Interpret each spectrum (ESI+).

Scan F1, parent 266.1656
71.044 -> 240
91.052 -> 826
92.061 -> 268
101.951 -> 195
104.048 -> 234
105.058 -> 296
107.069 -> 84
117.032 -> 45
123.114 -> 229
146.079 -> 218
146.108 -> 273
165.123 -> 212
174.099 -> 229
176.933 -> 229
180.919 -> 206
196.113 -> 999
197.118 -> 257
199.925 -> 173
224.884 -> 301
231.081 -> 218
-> Best structure, with high confidence: antazoline, c1ccc(CN(CC2=NCCN2)c2ccccc2)cc1 (C17H19N3, [M+H]+). Likely class: Benzene and substituted derivatives. Observed at 204 s.
Structure candidates for C17H19N3 [M+H]+, most likely first: antazoline, c1ccc(CN(CC2=NCCN2)c2ccccc2)cc1 95% | something else 5%
Annotated peaks: 196.113 C14H14N+ (*CN(Cc1ccccc1)c1ccccc1) | 104.048 C7H6N+ | 91.052 C7H7+ benzyl/tropylium

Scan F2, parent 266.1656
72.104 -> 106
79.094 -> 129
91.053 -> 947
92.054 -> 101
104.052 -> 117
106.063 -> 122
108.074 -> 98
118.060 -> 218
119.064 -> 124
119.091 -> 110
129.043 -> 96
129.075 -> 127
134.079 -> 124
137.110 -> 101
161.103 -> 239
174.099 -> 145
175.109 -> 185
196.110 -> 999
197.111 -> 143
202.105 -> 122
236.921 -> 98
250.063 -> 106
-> Best structure, with high confidence: antazoline, c1ccc(CN(CC2=NCCN2)c2ccccc2)cc1 (C17H19N3, [M+H]+). Likely class: Benzene and substituted derivatives. Observed at 226 s.
Structure candidates for C17H19N3 [M+H]+, most likely first: antazoline, c1ccc(CN(CC2=NCCN2)c2ccccc2)cc1 95% | something else 5%
Annotated peaks: 196.110 C14H14N+ (*CN(Cc1ccccc1)c1ccccc1) | 129.043 C8H5N2+ | 106.063 C7H8N+ | 91.053 C7H7+ benzyl/tropylium

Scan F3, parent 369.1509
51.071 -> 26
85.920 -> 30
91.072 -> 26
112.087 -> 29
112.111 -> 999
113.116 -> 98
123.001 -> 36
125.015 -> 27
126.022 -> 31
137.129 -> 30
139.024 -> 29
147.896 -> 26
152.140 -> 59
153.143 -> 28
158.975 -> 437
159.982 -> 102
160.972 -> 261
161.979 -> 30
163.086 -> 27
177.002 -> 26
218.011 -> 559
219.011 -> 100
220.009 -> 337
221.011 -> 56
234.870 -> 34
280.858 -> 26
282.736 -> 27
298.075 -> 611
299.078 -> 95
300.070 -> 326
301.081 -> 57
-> Best structure, with high confidence: CN(C(=O)Cc1ccc(Cl)c(Cl)c1)C1CCCCC1N1CCCC1 (C19H26Cl2N2O, [M+H]+). Likely class: Benzene and substituted derivatives. Observed at 233 s.
Structure candidates for C19H26Cl2N2O [M+H]+, most likely first: CN(C(=O)Cc1ccc(Cl)c(Cl)c1)C1CCCCC1N1CCCC1 90% | something else 10%
Annotated peaks: 298.075 C15H18Cl2NO+ (*C1CCCCC1N(C)C(=O)Cc1ccc(Cl)c(Cl)c1) | 218.011 C9H10Cl2NO+ (*N(C)C(=O)Cc1ccc(Cl)c(Cl)c1) | 158.975 C7H5Cl2+ (*Cc1ccc(Cl)c(Cl)c1) | 112.111 C7H14N+

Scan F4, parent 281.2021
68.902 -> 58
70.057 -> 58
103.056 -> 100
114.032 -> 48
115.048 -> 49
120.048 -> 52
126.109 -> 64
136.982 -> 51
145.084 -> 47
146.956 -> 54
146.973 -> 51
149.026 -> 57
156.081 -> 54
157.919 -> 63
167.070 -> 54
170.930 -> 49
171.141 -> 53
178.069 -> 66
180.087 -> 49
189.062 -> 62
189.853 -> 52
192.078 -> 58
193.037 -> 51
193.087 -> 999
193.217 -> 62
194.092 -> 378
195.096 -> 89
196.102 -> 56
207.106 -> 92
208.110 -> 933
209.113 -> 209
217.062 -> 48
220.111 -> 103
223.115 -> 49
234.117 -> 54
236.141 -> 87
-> Likely formula C19H24N2 ([M+H]+, ion C19H25N2+). Observed at 242 s.
Structure candidates for C19H24N2 [M+H]+, most likely first: imipramine, CN(C)CCCN1c2ccccc2CCc2ccccc21 25% | something else 75%
Annotated peaks: 236.141 C17H18N+ | 208.110 C15H14N+ | 156.081 C11H10N+ | 103.056 C8H7+

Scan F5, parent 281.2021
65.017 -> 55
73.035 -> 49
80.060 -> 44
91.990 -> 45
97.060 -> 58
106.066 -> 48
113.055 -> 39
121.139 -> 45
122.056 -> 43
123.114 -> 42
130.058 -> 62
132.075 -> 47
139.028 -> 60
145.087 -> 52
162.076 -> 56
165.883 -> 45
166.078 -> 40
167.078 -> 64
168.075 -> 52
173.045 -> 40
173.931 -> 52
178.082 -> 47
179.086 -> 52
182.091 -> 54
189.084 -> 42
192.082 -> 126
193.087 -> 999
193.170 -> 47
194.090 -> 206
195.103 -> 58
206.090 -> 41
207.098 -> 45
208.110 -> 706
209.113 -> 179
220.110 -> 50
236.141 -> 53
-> Likely formula C19H24N2 ([M+H]+, ion C19H25N2+). Observed at 243 s.
Structure candidates for C19H24N2 [M+H]+, most likely first: imipramine, CN(C)CCCN1c2ccccc2CCc2ccccc21 25% | something else 75%
Annotated peaks: 236.141 C17H18N+ | 208.110 C15H14N+ | 193.170 C12H21N2+ | 179.086 C14H11+ | 106.066 C7H8N+

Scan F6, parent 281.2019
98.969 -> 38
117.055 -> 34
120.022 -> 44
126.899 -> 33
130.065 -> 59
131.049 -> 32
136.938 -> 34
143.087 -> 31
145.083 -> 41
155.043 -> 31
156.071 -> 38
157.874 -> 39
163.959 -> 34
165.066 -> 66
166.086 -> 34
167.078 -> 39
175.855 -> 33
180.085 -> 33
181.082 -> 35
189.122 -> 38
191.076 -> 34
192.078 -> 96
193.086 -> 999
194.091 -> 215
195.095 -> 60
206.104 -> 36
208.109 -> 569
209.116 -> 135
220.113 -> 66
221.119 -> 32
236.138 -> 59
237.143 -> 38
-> Likely formula C19H24N2 ([M+H]+, ion C19H25N2+). Observed at 245 s.
Structure candidates for C19H24N2 [M+H]+, most likely first: imipramine, CN(C)CCCN1c2ccccc2CCc2ccccc21 25% | something else 75%
Annotated peaks: 208.109 C15H14N+ | 130.065 C9H8N+

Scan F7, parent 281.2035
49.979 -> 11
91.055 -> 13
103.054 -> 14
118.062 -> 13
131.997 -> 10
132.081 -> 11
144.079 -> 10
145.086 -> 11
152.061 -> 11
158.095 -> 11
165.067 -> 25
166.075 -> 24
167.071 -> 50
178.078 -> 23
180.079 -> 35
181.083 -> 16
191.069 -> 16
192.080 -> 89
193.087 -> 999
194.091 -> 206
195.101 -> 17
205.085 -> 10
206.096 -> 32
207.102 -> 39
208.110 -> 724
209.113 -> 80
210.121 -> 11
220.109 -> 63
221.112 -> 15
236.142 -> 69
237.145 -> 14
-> Likely formula C19H24N2 ([M+H]+, ion C19H25N2+). Observed at 253 s.
Structure candidates for C19H24N2 [M+H]+, most likely first: imipramine, CN(C)CCCN1c2ccccc2CCc2ccccc21 26% | something else 74%
Annotated peaks: 236.142 C17H18N+ | 208.110 C15H14N+

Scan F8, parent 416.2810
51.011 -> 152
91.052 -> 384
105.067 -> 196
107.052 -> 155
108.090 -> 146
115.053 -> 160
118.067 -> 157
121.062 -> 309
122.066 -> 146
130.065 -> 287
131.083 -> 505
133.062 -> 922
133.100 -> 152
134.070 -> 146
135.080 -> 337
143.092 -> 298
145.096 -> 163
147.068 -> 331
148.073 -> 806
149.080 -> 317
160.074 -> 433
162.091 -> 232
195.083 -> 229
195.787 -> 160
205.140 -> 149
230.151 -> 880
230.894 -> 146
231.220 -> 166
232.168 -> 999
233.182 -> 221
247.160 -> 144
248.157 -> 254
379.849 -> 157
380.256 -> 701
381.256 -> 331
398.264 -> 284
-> Salmeterol, OCc1cc(C(O)CNCCCCCCOCCCCc2ccccc2)ccc1O or a close isomer (C25H37NO4, [M+H]+). Likely class: Benzene and substituted derivatives. Observed at 254 s.
Structure candidates for C25H37NO4 [M+H]+, most likely first: Salmeterol, OCc1cc(C(O)CNCCCCCCOCCCCc2ccccc2)ccc1O 45% | something else 55%
Annotated peaks: 398.264 C25H36NO3+ | 380.256 C25H34NO2+ | 232.168 C15H22NO+ | 230.151 C15H20NO+ | 162.091 C10H12NO+ | 160.074 C10H10NO+ | 149.080 C6H13O4+ | 135.080 C9H11O+ | 133.100 C10H13+ | 130.065 C9H8N+ | 115.053 C9H7+ | 91.052 C7H7+

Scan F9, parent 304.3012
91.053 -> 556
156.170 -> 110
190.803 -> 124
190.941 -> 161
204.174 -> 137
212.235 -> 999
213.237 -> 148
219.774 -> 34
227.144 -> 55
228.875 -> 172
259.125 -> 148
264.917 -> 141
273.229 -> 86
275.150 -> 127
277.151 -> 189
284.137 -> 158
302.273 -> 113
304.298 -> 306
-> Composition C21H38N+; not identified further. Likely class: Benzene and substituted derivatives. Observed at 326 s.
Annotated peaks: 304.298 C21H38N+ (precursor) | 212.235 C14H30N+ | 204.174 C14H22N+ | 91.053 C7H7+

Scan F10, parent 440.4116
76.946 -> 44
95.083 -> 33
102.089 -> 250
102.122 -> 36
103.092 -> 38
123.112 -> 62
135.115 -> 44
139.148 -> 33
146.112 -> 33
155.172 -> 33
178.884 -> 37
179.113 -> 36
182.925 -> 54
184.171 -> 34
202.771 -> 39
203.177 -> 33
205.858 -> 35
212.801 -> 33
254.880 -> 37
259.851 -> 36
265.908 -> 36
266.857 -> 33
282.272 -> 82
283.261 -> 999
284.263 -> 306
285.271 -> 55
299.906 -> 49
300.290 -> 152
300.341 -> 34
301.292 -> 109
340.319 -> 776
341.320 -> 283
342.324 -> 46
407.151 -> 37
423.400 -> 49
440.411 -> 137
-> Likely formula C27H53NO3 ([M+H]+, ion C27H54NO3+). Likely class: Fatty Acyls. Observed at 360 s.
Structure candidates for C27H53NO3 [M+H]+, most likely first: CCCCCCCCCCCCCCCC(=O)OCCN1C(C)(C)CC(O)CC1(C)C (in silico) 21% | something else 79%
Annotated peaks: 440.411 C27H54NO3+ (precursor) | 340.319 C21H42NO2+ | 300.290 C18H38NO2+ | 283.261 C18H35O2+ | 135.115 C10H15+ | 102.089 C5H12NO+

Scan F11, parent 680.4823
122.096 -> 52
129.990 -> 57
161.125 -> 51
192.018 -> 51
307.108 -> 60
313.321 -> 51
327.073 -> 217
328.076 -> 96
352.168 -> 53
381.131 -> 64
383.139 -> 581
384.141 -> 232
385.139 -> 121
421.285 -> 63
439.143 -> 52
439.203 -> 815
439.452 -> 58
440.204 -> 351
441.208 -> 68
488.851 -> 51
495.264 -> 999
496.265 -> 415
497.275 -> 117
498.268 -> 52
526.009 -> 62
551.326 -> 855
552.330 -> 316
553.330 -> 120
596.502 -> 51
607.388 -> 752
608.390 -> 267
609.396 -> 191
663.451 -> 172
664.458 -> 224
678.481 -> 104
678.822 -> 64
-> Composition C42H67NO4P+; not identified further. Likely class: Organic phosphoric acids and derivatives. Observed at 523 s.
Annotated peaks: 663.451 C42H64O4P+ | 607.388 C38H56O4P+ | 551.326 C34H48O4P+ | 497.275 C30H42O4P+ | 495.264 C30H40O4P+ | 439.203 C26H32O4P+ | 421.285 C25H42O3P+ | 383.139 C22H24O4P+ | 327.073 C18H16O4P+

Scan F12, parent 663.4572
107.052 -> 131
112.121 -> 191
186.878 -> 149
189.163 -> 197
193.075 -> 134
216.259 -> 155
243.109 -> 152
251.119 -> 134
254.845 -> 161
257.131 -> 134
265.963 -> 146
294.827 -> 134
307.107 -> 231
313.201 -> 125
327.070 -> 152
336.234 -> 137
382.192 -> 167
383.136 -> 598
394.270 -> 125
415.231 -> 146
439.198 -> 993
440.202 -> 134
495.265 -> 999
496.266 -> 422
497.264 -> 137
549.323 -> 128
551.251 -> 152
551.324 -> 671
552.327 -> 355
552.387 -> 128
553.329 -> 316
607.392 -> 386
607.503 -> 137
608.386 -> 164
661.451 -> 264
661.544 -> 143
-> Composition C42H64O4P+; not identified further. Observed at 527 s.
Structure candidates for C42H63O4P [M+H]+, most likely first: Tris(2,4-di-tert-butylphenyl)phosphate, CC(C)(C)c1ccc(OP(=O)(Oc2ccc(C(C)(C)C)cc2C(C)(C)C)Oc2ccc(C(C)(C)C)cc2C(C)(C)C)c(C(C)(C)C)c1 21% | something else 79%
Annotated peaks: 607.392 C38H56O4P+ | 551.324 C34H48O4P+ | 495.265 C30H40O4P+ | 439.198 C26H32O4P+ | 383.136 C22H24O4P+ | 189.163 C14H21+

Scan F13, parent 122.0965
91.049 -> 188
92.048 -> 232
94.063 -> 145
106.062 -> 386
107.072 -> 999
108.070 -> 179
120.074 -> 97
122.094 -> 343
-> Likely formula C8H11N ([M+H]+, ion C8H12N+). Observed at 545 s.
Annotated peaks: 122.094 C8H12N+ (precursor) | 94.063 C6H8N+ | 92.048 C6H6N+

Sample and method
Mass spectrometer: maXis
Preparation in this study: Stock compounds (10 mM DMSO) pooled per row into methanol, diluted to 10 µM; Kinetex C18 column, 7 min water-acetonitrile gradient with 0.1% formic acid; Bruker maXis qTOF, positive ESI, data-dependent MS/MS.
Sample metadata: run type: standard; dose: 10 µM; extract: methanol
Title: NIH Pharmacologically Active Library
